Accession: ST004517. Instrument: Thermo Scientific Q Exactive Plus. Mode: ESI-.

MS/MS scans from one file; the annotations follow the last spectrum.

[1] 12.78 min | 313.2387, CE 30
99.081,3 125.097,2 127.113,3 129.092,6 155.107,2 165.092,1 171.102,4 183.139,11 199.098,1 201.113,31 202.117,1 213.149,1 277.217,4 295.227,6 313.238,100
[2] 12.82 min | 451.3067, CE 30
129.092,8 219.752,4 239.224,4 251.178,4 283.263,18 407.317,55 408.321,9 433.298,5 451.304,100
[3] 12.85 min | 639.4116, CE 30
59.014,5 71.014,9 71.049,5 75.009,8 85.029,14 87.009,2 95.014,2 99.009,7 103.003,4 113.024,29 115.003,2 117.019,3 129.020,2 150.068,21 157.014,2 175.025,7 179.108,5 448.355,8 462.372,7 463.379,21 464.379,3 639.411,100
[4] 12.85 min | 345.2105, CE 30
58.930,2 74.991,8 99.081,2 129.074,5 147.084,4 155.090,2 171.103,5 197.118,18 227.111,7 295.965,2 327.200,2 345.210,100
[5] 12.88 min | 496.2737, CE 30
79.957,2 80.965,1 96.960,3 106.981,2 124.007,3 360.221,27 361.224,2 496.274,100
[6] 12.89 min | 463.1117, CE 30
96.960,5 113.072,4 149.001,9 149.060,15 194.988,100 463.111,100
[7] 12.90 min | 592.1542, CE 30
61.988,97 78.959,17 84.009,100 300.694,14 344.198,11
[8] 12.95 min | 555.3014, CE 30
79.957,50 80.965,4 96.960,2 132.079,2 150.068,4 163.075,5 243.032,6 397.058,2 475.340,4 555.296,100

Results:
1 (313.2387): Ion formula C18H33O4-; adduct and structure open. Estimated probability 1.00.
Peak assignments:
- m/z 313.238 precursor
- m/z 295.227 C18H31O3- loss of H2O
- m/z 277.217 C18H29O2- loss of 2 H2O
- m/z 201.113 C10H17O4-
- m/z 183.139 C11H19O2-
- m/z 171.102 C9H15O3-
- m/z 165.092 C10H13O2-
- m/z 155.107 C9H15O2-
- m/z 129.092 C7H13O2-
- m/z 127.113 C8H15O-
- m/z 125.097 C8H13O-
- m/z 99.081 C6H11O-
2 (451.3067): Likely formula C26H44O6 ([M-H]-, ion C26H43O6-).
Peak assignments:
- m/z 451.304 precursor
- m/z 407.317 C25H43O4- loss of CO2
- m/z 283.263 C18H35O2-
- m/z 129.092 C7H13O2-
3 (639.4116): Ion formula C35H59O10-; adduct and structure open. Estimated probability 0.98.
Peak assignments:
- m/z 639.411 precursor
- m/z 463.379 C29H51O4-
- m/z 462.372 C29H50O4-•
- m/z 448.355 C28H48O4-•
- m/z 179.108 C11H15O2-
- m/z 175.025 C6H7O6-
- m/z 157.014 C6H5O5-
- m/z 150.068 C9H10O2-•
- m/z 129.020 C5H5O4-
- m/z 117.019 C4H5O4-
- m/z 115.003 C4H3O4-
- m/z 113.024 C5H5O3-
- m/z 103.003 C3H3O4-
- m/z 99.009 C4H3O3-
- m/z 95.014 C5H3O2-
- m/z 87.009 C3H3O3-
- m/z 85.029 C4H5O2-
- m/z 75.009 C2H3O3-
- m/z 71.014 C3H3O2-
- m/z 59.014 C2H3O2-
4 (345.2105): Ion formula C18H33O4S-; adduct and structure open.
Peak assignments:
- m/z 345.210 precursor
- m/z 327.200 C18H31O3S- loss of H2O
- m/z 227.111 C12H19O2S-
- m/z 197.118 C11H17O3-
- m/z 171.103 C9H15O3-
- m/z 155.090 C9H15S-
- m/z 147.084 C7H15OS-
- m/z 129.074 C7H13S-
- m/z 99.081 C6H11O-
- m/z 74.991 C2H3OS-
5 (496.2737): Tentative composition C26H42NO6S-. Estimated probability 0.63.
Peak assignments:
- m/z 496.274 precursor
- m/z 360.221 C18H34NO4S-
- m/z 124.007 C2H6NO3S-
- m/z 106.981 C2H3O3S-
- m/z 96.960 HO4S-
6 (463.1117): Unassigned.
7 (592.1542): Not annotated.
8 (555.3014): Likely formula C29H48O8S ([M-H]-, ion C29H47O8S-).
Peak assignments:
- m/z 555.296 precursor
- m/z 243.032 C10H11O5S-
- m/z 163.075 C10H11O2-
- m/z 80.965 HO3S-
